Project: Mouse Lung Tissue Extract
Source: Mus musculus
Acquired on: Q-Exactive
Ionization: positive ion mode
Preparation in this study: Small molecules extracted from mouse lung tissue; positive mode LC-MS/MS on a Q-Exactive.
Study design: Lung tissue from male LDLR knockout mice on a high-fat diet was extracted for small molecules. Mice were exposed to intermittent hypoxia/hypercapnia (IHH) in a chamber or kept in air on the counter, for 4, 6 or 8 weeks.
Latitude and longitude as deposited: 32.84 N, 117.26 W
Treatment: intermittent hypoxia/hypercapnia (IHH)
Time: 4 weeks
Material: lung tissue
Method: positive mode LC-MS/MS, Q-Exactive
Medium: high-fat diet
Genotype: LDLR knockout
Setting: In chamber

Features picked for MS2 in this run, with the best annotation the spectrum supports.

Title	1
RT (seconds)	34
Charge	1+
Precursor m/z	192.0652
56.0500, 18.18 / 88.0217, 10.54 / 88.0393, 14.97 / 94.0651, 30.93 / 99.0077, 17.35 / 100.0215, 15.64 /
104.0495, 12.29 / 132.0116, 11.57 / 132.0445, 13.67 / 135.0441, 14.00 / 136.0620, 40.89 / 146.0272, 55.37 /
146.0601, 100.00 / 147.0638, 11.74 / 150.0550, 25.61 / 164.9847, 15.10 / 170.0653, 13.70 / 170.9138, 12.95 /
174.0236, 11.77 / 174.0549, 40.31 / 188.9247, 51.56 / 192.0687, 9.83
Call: Ion formula C10H10NO3+; adduct and structure open. (p = 0.93).
Candidates for C10H9NO3 [M+H]+, with the chance of each: 4-anilino-4-oxobut-2-enoic acid, O=C(O)C=CC(=O)Nc1ccccc1 0.44 | none of these 0.56

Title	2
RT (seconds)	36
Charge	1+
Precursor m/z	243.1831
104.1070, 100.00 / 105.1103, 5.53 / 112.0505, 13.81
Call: Not annotated.

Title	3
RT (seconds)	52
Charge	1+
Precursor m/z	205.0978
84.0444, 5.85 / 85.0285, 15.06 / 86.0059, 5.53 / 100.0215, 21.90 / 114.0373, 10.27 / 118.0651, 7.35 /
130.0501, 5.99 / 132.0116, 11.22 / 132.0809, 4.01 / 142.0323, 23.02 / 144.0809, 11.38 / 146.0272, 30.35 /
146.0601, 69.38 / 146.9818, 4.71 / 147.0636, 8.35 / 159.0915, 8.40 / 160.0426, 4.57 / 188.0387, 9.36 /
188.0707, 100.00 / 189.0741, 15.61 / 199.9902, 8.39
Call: Fragment formulas: 188.0707 C11H10NO2+, 146.0601 C9H8NO+, 144.0809 C10H10N+, 85.0285 C4H5O2+. C11H13N2O2+; most likely C11H12N2O2 as [M+H]+. No structure assigned. (p = 0.99).
Candidates for C11H12N2O2 [M+H]+, with the chance of each: Tryptophan, NC(Cc1c[nH]c2ccccc12)C(=O)O 0.28 | 2-(1H-indol-3-ylmethylamino)acetic acid, O=C(O)CNCc1c[nH]c2ccccc12 0.08 | none of these 0.64
